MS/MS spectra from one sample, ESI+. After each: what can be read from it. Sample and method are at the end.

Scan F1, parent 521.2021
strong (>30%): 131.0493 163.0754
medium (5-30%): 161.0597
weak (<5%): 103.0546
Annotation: The ion is C26H33O11+. Observed at 3.8 min.
Fragment ions: m/z 103.0546 C8H7+ | m/z 131.0493 C9H7O+ | m/z 161.0597 C10H9O2+ | m/z 163.0754 C10H11O2+

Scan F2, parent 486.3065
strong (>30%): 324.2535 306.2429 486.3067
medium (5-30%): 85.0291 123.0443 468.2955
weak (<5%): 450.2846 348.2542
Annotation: Ion C25H44NO8+, likely [M+H]+ of C25H43NO8; structure open. Observed at 4.4 min.
Fragment ions: m/z 85.0291 C4H5O2+ | m/z 123.0443 C7H7O2+ | m/z 306.2429 C19H32NO2+ | m/z 324.2535 C19H34NO3+ | m/z 450.2846 C25H40NO6+ (loss of 2 H2O) | m/z 468.2955 C25H42NO7+ (loss of H2O) | m/z 486.3067 C25H44NO8+ (precursor)

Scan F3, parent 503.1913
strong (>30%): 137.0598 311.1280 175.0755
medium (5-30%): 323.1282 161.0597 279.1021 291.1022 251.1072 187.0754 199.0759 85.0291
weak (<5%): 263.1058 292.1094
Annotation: The ion is C26H31O10+. Observed at 4.4 min.
Fragment ions: m/z 85.0291 C4H5O2+ | m/z 137.0598 C8H9O2+ | m/z 161.0597 C10H9O2+ | m/z 175.0755 C11H11O2+ | m/z 187.0754 C12H11O2+ | m/z 199.0759 C13H11O2+ | m/z 251.1072 C17H15O2+ | m/z 279.1021 C18H15O3+ | m/z 291.1022 C19H15O3+ | m/z 311.1280 C19H19O4+ | m/z 323.1282 C20H19O4+

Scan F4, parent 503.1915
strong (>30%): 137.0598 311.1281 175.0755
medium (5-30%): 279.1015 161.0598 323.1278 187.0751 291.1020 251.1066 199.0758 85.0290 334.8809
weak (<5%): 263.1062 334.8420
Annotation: The ion is C26H31O10+. Observed at 4.4 min.
Fragment ions: m/z 85.0290 C4H5O2+ | m/z 137.0598 C8H9O2+ | m/z 161.0598 C10H9O2+ | m/z 175.0755 C11H11O2+ | m/z 187.0751 C12H11O2+ | m/z 199.0758 C13H11O2+ | m/z 251.1066 C17H15O2+ | m/z 263.1062 C18H15O2+ | m/z 279.1015 C18H15O3+ | m/z 291.1020 C19H15O3+ | m/z 311.1281 C19H19O4+ | m/z 323.1278 C20H19O4+

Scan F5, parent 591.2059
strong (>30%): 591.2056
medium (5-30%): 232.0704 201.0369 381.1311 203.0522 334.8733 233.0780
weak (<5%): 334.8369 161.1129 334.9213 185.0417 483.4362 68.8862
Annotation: Ion C27H36NaO13+, likely [M+Na]+ of C27H36O13; structure open. Observed at 4.4 min.
Fragment ions: m/z 185.0417 C6H10NaO5+ | m/z 201.0369 C6H10NaO6+ | m/z 203.0522 C6H12NaO6+ | m/z 232.0704 C11H13NaO4+• | m/z 233.0780 C11H14NaO4+ | m/z 381.1311 C20H22NaO6+ | m/z 591.2056 C27H36NaO13+ (precursor)
Structure candidates for C27H36O13 [M+Na]+, most likely first: 0.46 Guaiacylglycerol beta-sinapyl ether 7-O-glucoside, COc1cc(C(OC2OC(CO)C(O)C(O)C2O)C(CO)Oc2c(OC)cc(C=CCO)cc2OC)ccc1O | 0.13 COc1cc(C=CCO)ccc1OC(CO)C(OC1OC(CO)C(O)C(O)C1O)c1cc(OC)c(O)c(OC)c1 | 0.06 Citrusin B, COc1cc(C(O)C(CO)Oc2c(OC)cc(C=CCO)cc2OC)ccc1OC1OC(CO)C(O)C(O)C1O | 0.35 other

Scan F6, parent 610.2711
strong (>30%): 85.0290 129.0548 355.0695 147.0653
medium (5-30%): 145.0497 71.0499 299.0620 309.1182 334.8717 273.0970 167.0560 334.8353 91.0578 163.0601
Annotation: Ion C26H44NO15+, likely [M+NH4]+ of C26H40O15; structure open. Observed at 4.2 min.
Fragment ions: m/z 71.0499 C4H7O+ | m/z 85.0290 C4H5O2+ | m/z 129.0548 C6H9O3+ | m/z 145.0497 C6H9O4+ | m/z 147.0653 C6H11O4+ | m/z 163.0601 C6H11O5+ | m/z 167.0560 C5H11O6+ | m/z 273.0970 C12H17O7+ | m/z 299.0620 C9H15O11+ | m/z 309.1182 C12H21O9+

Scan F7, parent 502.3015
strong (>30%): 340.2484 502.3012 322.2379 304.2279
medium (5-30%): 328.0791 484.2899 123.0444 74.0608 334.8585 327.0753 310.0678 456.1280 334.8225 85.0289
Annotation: Ion C25H44NO9+, likely [M+H]+ of C25H43NO9; structure open. Likely class: Fatty Acyls. Observed at 3.9 min.
Fragment ions: m/z 74.0608 C3H8NO+ | m/z 85.0289 C4H5O2+ | m/z 123.0444 C7H7O2+ | m/z 304.2279 C19H30NO2+ | m/z 322.2379 C19H32NO3+ | m/z 340.2484 C19H34NO4+ | m/z 484.2899 C25H42NO8+ (loss of H2O) | m/z 502.3012 C25H44NO9+ (precursor)

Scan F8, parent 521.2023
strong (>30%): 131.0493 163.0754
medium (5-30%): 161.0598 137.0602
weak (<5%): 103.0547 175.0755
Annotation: The ion is C26H33O11+. Observed at 3.8 min.
Fragment ions: m/z 131.0493 C9H7O+ | m/z 137.0602 C8H9O2+ | m/z 161.0598 C10H9O2+ | m/z 163.0754 C10H11O2+

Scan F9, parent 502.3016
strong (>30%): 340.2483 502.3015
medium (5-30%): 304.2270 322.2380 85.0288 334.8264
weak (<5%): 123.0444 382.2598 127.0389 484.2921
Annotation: Ion C25H44NO9+, likely [M+H]+ of C25H43NO9; structure open. Observed at 4.2 min.
Fragment ions: m/z 85.0288 C4H5O2+ | m/z 123.0444 C7H7O2+ | m/z 304.2270 C19H30NO2+ | m/z 322.2380 C19H32NO3+ | m/z 340.2483 C19H34NO4+ | m/z 382.2598 C21H36NO5+ | m/z 502.3015 C25H44NO9+ (precursor)

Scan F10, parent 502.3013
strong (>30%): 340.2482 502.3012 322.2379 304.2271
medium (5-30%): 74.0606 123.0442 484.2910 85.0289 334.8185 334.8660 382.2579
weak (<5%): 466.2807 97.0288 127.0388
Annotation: Ion C25H44NO9+, likely [M+H]+ of C25H43NO9; structure open. Likely class: Fatty Acyls. Observed at 4.1 min.
Fragment ions: m/z 74.0606 C3H8NO+ | m/z 85.0289 C4H5O2+ | m/z 123.0442 C7H7O2+ | m/z 304.2271 C19H30NO2+ | m/z 322.2379 C19H32NO3+ | m/z 340.2482 C19H34NO4+ | m/z 382.2579 C21H36NO5+ | m/z 466.2807 C25H40NO7+ (loss of 2 H2O) | m/z 484.2910 C25H42NO8+ (loss of H2O) | m/z 502.3012 C25H44NO9+ (precursor)

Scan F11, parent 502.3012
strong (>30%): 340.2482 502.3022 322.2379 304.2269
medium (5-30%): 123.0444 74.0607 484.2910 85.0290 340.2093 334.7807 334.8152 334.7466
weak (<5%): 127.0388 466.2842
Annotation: Ion C25H44NO9+, likely [M+H]+ of C25H43NO9; structure open. Likely class: Fatty Acyls. Observed at 3.9 min.
Fragment ions: m/z 74.0607 C3H8NO+ | m/z 85.0290 C4H5O2+ | m/z 123.0444 C7H7O2+ | m/z 127.0388 C6H7O3+ | m/z 304.2269 C19H30NO2+ | m/z 322.2379 C19H32NO3+ | m/z 340.2482 C19H34NO4+ | m/z 484.2910 C25H42NO8+ (loss of H2O) | m/z 502.3022 C25H44NO9+ (precursor)

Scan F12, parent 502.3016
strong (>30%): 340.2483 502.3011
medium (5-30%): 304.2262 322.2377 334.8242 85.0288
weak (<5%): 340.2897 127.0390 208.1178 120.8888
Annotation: Ion C25H44NO9+, likely [M+H]+ of C25H43NO9; structure open. Likely class: Fatty Acyls. Observed at 4.2 min.
Fragment ions: m/z 85.0288 C4H5O2+ | m/z 127.0390 C6H7O3+ | m/z 208.1178 C8H18NO5+ | m/z 304.2262 C19H30NO2+ | m/z 322.2377 C19H32NO3+ | m/z 340.2483 C19H34NO4+ | m/z 502.3011 C25H44NO9+ (precursor)

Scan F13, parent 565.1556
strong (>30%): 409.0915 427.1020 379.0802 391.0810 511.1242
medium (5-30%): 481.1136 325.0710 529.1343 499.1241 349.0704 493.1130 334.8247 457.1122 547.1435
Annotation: Level 2: Isoschaftoside | C26H28O14 | [M+H]+ | O=c1cc(-c2ccc(O)cc2)oc2c(C3OC(CO)C(O)C(O)C3O)c(O)c(C3OCC(O)C(O)C3O)c(O)c12 Could also be Schaftoside (O=c1cc(-c2ccc(O)cc2)oc2c(C3OCC(O)C(O)C3O)c(O)c(C3OC(CO)C(O)C(O)C3O)c(O)c12). Observed at 4.0 min.
Fragment ions: m/z 325.0710 C18H13O6+ | m/z 427.1020 C22H19O9+ | m/z 481.1136 C25H21O10+ (loss of CH8O4) | m/z 493.1130 C26H21O10+ (loss of H8O4) | m/z 499.1241 C25H23O11+ (loss of CH6O3) | m/z 511.1242 C26H23O11+ (loss of 3 H2O) | m/z 529.1343 C26H25O12+ (loss of 2 H2O)

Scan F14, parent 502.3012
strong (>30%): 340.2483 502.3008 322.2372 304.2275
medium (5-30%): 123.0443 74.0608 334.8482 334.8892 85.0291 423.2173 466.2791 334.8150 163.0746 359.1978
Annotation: Ion C25H44NO9+, likely [M+H]+ of C25H43NO9; structure open. Observed at 3.9 min.
Fragment ions: m/z 74.0608 C3H8NO+ | m/z 85.0291 C4H5O2+ | m/z 123.0443 C7H7O2+ | m/z 163.0746 C10H11O2+ | m/z 304.2275 C19H30NO2+ | m/z 322.2372 C19H32NO3+ | m/z 340.2483 C19H34NO4+ | m/z 466.2791 C25H40NO7+ (loss of 2 H2O) | m/z 502.3008 C25H44NO9+ (precursor)

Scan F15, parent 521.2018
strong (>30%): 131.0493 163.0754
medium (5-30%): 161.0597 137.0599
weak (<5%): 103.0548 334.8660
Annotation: The ion is C26H33O11+. Observed at 3.8 min.
Fragment ions: m/z 131.0493 C9H7O+ | m/z 137.0599 C8H9O2+ | m/z 161.0597 C10H9O2+ | m/z 163.0754 C10H11O2+

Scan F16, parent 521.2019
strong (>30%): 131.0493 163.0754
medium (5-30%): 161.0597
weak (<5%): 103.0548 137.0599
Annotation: The ion is C26H33O11+. Observed at 3.9 min.
Fragment ions: m/z 103.0548 C8H7+ | m/z 131.0493 C9H7O+ | m/z 161.0597 C10H9O2+ | m/z 163.0754 C10H11O2+

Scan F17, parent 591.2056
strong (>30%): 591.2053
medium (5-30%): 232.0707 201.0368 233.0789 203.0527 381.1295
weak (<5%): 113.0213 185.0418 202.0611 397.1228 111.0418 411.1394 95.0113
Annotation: Ion C27H36NaO13+, likely [M+Na]+ of C27H36O13; structure open. Observed at 4.5 min.
Fragment ions: m/z 95.0113 C3H4NaO2+ | m/z 111.0418 C4H8NaO2+ | m/z 113.0213 C3H6NaO3+ | m/z 185.0418 C6H10NaO5+ | m/z 201.0368 C6H10NaO6+ | m/z 202.0611 C10H11NaO3+• | m/z 203.0527 C6H12NaO6+ | m/z 232.0707 C11H13NaO4+• | m/z 233.0789 C11H14NaO4+ | m/z 381.1295 C20H22NaO6+ | m/z 591.2053 C27H36NaO13+ (precursor)
Structure candidates for C27H36O13 [M+Na]+, most likely first: 0.46 Guaiacylglycerol beta-sinapyl ether 7-O-glucoside, COc1cc(C(OC2OC(CO)C(O)C(O)C2O)C(CO)Oc2c(OC)cc(C=CCO)cc2OC)ccc1O | 0.13 COc1cc(C=CCO)ccc1OC(CO)C(OC1OC(CO)C(O)C(O)C1O)c1cc(OC)c(O)c(OC)c1 | 0.06 Citrusin B, COc1cc(C(O)C(CO)Oc2c(OC)cc(C=CCO)cc2OC)ccc1OC1OC(CO)C(O)C(O)C1O | 0.35 other

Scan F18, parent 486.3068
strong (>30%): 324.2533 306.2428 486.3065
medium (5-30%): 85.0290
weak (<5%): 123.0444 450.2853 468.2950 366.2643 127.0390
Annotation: Ion C25H44NO8+, likely [M+H]+ of C25H43NO8; structure open. Observed at 4.5 min.
Fragment ions: m/z 85.0290 C4H5O2+ | m/z 123.0444 C7H7O2+ | m/z 306.2428 C19H32NO2+ | m/z 324.2533 C19H34NO3+ | m/z 366.2643 C21H36NO4+ | m/z 450.2853 C25H40NO6+ (loss of 2 H2O) | m/z 468.2950 C25H42NO7+ (loss of H2O) | m/z 486.3065 C25H44NO8+ (precursor)

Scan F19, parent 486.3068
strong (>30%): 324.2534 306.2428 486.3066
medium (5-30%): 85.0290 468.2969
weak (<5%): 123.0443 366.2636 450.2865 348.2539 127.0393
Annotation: Ion C25H44NO8+, likely [M+H]+ of C25H43NO8; structure open. Observed at 4.5 min.
Fragment ions: m/z 85.0290 C4H5O2+ | m/z 123.0443 C7H7O2+ | m/z 306.2428 C19H32NO2+ | m/z 324.2534 C19H34NO3+ | m/z 366.2636 C21H36NO4+ | m/z 450.2865 C25H40NO6+ (loss of 2 H2O) | m/z 468.2969 C25H42NO7+ (loss of H2O) | m/z 486.3066 C25H44NO8+ (precursor)

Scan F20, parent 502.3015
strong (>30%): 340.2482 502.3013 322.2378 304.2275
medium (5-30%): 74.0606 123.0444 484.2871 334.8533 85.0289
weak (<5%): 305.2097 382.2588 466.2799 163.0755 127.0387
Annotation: Ion C25H44NO9+, likely [M+H]+ of C25H43NO9; structure open. Observed at 4.1 min.
Fragment ions: m/z 74.0606 C3H8NO+ | m/z 85.0289 C4H5O2+ | m/z 123.0444 C7H7O2+ | m/z 304.2275 C19H30NO2+ | m/z 322.2378 C19H32NO3+ | m/z 340.2482 C19H34NO4+ | m/z 382.2588 C21H36NO5+ | m/z 466.2799 C25H40NO7+ (loss of 2 H2O) | m/z 502.3013 C25H44NO9+ (precursor)

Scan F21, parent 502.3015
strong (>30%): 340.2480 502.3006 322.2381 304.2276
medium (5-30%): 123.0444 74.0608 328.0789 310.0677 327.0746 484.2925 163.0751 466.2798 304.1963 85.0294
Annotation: Ion C25H44NO9+, likely [M+H]+ of C25H43NO9; structure open. Observed at 3.9 min.
Fragment ions: m/z 74.0608 C3H8NO+ | m/z 85.0294 C4H5O2+ | m/z 123.0444 C7H7O2+ | m/z 163.0751 C10H11O2+ | m/z 304.2276 C19H30NO2+ | m/z 322.2381 C19H32NO3+ | m/z 340.2480 C19H34NO4+ | m/z 466.2798 C25H40NO7+ (loss of 2 H2O) | m/z 484.2925 C25H42NO8+ (loss of H2O) | m/z 502.3006 C25H44NO9+ (precursor)

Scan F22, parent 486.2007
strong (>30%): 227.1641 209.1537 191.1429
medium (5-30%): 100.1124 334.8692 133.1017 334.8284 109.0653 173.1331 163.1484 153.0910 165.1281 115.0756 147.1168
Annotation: Ion C19H36NO11S+, likely [M+NH4]+ of C19H32O11S; structure open. Observed at 4.0 min.
Fragment ions: m/z 109.0653 C7H9O+ | m/z 115.0756 C6H11O2+ | m/z 133.1017 C10H13+ | m/z 147.1168 C11H15+ | m/z 153.0910 C9H13O2+ | m/z 163.1484 C12H19+ | m/z 165.1281 C11H17O+ | m/z 173.1331 C13H17+ | m/z 191.1429 C13H19O+ | m/z 209.1537 C13H21O2+ | m/z 227.1641 C13H23O3+

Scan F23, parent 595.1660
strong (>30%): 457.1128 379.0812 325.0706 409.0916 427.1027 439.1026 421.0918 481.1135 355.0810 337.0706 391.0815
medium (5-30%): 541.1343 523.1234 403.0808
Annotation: [M+H]+ of Vicenin 2 (C27H30O15); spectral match. O=c1cc(-c2ccc(O)cc2)oc2c(C3OC(CO)C(O)C(O)C3O)c(O)c(C3OC(CO)C(O)C(O)C3O)c(O)c12. Observed at 3.8 min.
Fragment ions: m/z 325.0706 C18H13O6+ | m/z 337.0706 C19H13O6+ | m/z 355.0810 C19H15O7+ | m/z 427.1027 C22H19O9+ | m/z 457.1128 C23H21O10+ | m/z 481.1135 C25H21O10+ | m/z 523.1234 C27H23O11+ (loss of H8O4) | m/z 541.1343 C27H25O12+ (loss of 3 H2O)

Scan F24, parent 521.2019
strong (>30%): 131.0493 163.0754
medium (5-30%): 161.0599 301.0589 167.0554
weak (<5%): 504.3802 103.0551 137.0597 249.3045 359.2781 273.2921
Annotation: The ion is C26H33O11+. Observed at 3.9 min.
Fragment ions: m/z 131.0493 C9H7O+ | m/z 161.0599 C10H9O2+ | m/z 163.0754 C10H11O2+ | m/z 167.0554 C5H11O6+

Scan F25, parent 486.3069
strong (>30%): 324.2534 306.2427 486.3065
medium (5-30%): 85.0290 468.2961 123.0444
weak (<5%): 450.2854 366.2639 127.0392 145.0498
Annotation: Ion C25H44NO8+, likely [M+H]+ of C25H43NO8; structure open. Observed at 4.5 min.
Fragment ions: m/z 85.0290 C4H5O2+ | m/z 123.0444 C7H7O2+ | m/z 306.2427 C19H32NO2+ | m/z 324.2534 C19H34NO3+ | m/z 450.2854 C25H40NO6+ (loss of 2 H2O) | m/z 468.2961 C25H42NO7+ (loss of H2O) | m/z 486.3065 C25H44NO8+ (precursor)

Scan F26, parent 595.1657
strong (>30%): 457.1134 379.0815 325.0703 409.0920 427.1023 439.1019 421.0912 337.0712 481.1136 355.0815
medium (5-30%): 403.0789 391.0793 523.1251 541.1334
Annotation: Vicenin 2, C27H30O15, [M+H]+, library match (level 2). SMILES O=c1cc(-c2ccc(O)cc2)oc2c(C3OC(CO)C(O)C(O)C3O)c(O)c(C3OC(CO)C(O)C(O)C3O)c(O)c12. Observed at 3.8 min.
Fragment ions: m/z 325.0703 C18H13O6+ | m/z 337.0712 C19H13O6+ | m/z 355.0815 C19H15O7+ | m/z 427.1023 C22H19O9+ | m/z 457.1134 C23H21O10+ | m/z 481.1136 C25H21O10+ | m/z 523.1251 C27H23O11+ (loss of H8O4) | m/z 541.1334 C27H25O12+ (loss of 3 H2O)

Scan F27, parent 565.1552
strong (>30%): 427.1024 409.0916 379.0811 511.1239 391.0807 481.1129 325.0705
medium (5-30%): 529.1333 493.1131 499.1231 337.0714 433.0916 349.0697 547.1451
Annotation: C26H28O14, seen as [M+H]+. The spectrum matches Isoschaftoside, O=c1cc(-c2ccc(O)cc2)oc2c(C3OC(CO)C(O)C(O)C3O)c(O)c(C3OCC(O)C(O)C3O)c(O)c12 (MSI level 2). Could also be Schaftoside (O=c1cc(-c2ccc(O)cc2)oc2c(C3OCC(O)C(O)C3O)c(O)c(C3OC(CO)C(O)C(O)C3O)c(O)c12). Observed at 4.0 min.
Fragment ions: m/z 325.0705 C18H13O6+ | m/z 337.0714 C19H13O6+ | m/z 427.1024 C22H19O9+ | m/z 433.0916 C24H17O8+ | m/z 481.1129 C25H21O10+ (loss of CH8O4) | m/z 493.1131 C26H21O10+ (loss of H8O4) | m/z 499.1231 C25H23O11+ (loss of CH6O3) | m/z 511.1239 C26H23O11+ (loss of 3 H2O) | m/z 529.1333 C26H25O12+ (loss of 2 H2O)

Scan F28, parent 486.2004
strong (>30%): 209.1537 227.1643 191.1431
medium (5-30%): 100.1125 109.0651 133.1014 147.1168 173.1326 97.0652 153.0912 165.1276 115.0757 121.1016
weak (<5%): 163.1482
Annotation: The ion is C19H36NO11S+. Observed at 3.9 min.
Fragment ions: m/z 97.0652 C6H9O+ | m/z 109.0651 C7H9O+ | m/z 115.0757 C6H11O2+ | m/z 121.1016 C9H13+ | m/z 133.1014 C10H13+ | m/z 147.1168 C11H15+ | m/z 153.0912 C9H13O2+ | m/z 163.1482 C12H19+ | m/z 165.1276 C11H17O+ | m/z 173.1326 C13H17+ | m/z 191.1431 C13H19O+ | m/z 209.1537 C13H21O2+ | m/z 227.1643 C13H23O3+

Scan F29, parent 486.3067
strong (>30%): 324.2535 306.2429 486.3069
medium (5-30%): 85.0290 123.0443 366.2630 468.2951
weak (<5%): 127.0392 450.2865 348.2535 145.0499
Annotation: Ion C25H44NO8+, likely [M+H]+ of C25H43NO8; structure open. Observed at 4.4 min.
Fragment ions: m/z 85.0290 C4H5O2+ | m/z 123.0443 C7H7O2+ | m/z 306.2429 C19H32NO2+ | m/z 324.2535 C19H34NO3+ | m/z 366.2630 C21H36NO4+ | m/z 468.2951 C25H42NO7+ (loss of H2O) | m/z 486.3069 C25H44NO8+ (precursor)

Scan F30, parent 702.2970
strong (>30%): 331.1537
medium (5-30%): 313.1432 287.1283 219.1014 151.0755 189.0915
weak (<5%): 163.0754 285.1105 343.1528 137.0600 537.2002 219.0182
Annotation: Ion C32H48NO16+, likely [M+NH4]+ of C32H44O16; structure open. Observed at 4.0 min.
Fragment ions: m/z 151.0755 C9H11O2+ | m/z 163.0754 C10H11O2+ | m/z 189.0915 C12H13O2+ | m/z 219.1014 C13H15O3+ | m/z 287.1283 C17H19O4+ | m/z 313.1432 C19H21O4+ | m/z 331.1537 C19H23O5+

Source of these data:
Source: Althaea officinalis
Acquired on: Orbitrap Fusion
Study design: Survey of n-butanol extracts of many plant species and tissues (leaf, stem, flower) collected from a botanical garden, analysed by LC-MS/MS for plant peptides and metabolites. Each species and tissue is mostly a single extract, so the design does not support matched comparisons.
Material: leaf
Setting: botanical garden, adult live plants
Title: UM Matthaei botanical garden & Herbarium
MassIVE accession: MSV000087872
